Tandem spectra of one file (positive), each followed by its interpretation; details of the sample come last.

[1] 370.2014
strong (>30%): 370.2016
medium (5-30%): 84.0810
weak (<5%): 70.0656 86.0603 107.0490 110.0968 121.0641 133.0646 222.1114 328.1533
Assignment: Best ion formula, uncertain: C22H28NO4+. Eluted at 241 s.
Peaks:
70.0656 C4H8N+
84.0810 C5H10N+
86.0603 C4H8NO+
107.0490 C7H7O+
110.0968 C7H12N+
121.0641 C8H9O+
133.0646 C9H9O+
328.1533 C19H22NO4+ (loss of C3H6)
370.2016 C22H28NO4+ (precursor)

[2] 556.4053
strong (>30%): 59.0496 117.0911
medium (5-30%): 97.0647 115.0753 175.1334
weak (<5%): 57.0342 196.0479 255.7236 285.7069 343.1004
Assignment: C27H58NO10+; most likely C27H54O10 as [M+NH4]+. No structure assigned. Eluted at 306 s.
Peaks:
57.0342 C3H5O+
59.0496 C3H7O+
97.0647 C6H9O+
115.0753 C6H11O2+
117.0911 C6H13O2+
175.1334 C9H19O3+
Structure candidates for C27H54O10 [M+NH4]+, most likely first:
CC(O)COC(C)COC(C)COC(C)COC(C)COC(C)COC(C)COC(C)COCC1CO1 (in silico) 0.11
CC(CO)OCC(C)OCC(C)OCC(C)OCC(C)OCC(C)OCC(C)OCC(C)OCC1CO1 (in silico) 0.03
none of these 0.86

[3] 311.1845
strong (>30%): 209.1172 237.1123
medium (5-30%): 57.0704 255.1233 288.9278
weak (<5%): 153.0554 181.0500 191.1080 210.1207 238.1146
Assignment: Best ion formula, uncertain: C17H27O5+. Eluted at 312 s.
Peaks:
57.0704 C4H9+
153.0554 C8H9O3+ (loss of C9H18O2)
209.1172 C12H17O3+ (loss of C5H10O2)
237.1123 C13H17O4+ (loss of C4H10O)
255.1233 C13H19O5+ (loss of C4H8)

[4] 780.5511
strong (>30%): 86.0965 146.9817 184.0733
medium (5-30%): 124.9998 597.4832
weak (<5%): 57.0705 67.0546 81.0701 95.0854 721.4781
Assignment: Composition C42H80NNaO8P+; not identified further. Eluted at 392 s.
Peaks:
81.0701 C6H9+
86.0965 C5H12N+
146.9817 C2H5NaO4P+

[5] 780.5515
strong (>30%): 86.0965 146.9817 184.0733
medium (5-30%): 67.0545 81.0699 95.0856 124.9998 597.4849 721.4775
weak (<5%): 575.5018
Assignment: Composition C42H80NNaO8P+; not identified further. Eluted at 422 s.
Peaks:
67.0545 C5H7+
81.0699 C6H9+
86.0965 C5H12N+
95.0856 C7H11+
146.9817 C2H5NaO4P+
721.4775 C39H71NaO8P+ (loss of C3H9N)

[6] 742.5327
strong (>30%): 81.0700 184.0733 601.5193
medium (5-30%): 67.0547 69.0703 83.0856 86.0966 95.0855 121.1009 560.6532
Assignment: Composition C41H77NO8P+; not identified further. Eluted at 432 s.
Peaks:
67.0547 C5H7+
69.0703 C5H9+
81.0700 C6H9+
83.0856 C6H11+
86.0966 C5H12N+
95.0855 C7H11+
121.1009 C9H13+
184.0733 C5H15NO4P+
601.5193 C39H69O4+ (loss of C2H8NO4P)

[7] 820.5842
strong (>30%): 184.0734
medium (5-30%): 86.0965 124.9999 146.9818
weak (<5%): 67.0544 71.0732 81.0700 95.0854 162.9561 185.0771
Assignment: C47H83NO8P+; most likely C47H82NO8P as [M+H]+. No structure assigned. Likely class: Glycerophospholipids. Eluted at 470 s.
Peaks:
86.0965 C5H12N+
95.0854 C7H11+
124.9999 C2H6O4P+
184.0734 C5H15NO4P+

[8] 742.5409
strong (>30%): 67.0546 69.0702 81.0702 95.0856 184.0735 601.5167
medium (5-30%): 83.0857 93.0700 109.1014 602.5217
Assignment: Composition C41H77NO8P+; not identified further. Eluted at 493 s.
Peaks:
67.0546 C5H7+
69.0702 C5H9+
81.0702 C6H9+
83.0857 C6H11+
93.0700 C7H9+
95.0856 C7H11+
109.1014 C8H13+
184.0735 C5H15NO4P+
601.5167 C39H69O4+ (loss of C2H8NO4P)

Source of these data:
Sample: blank injection
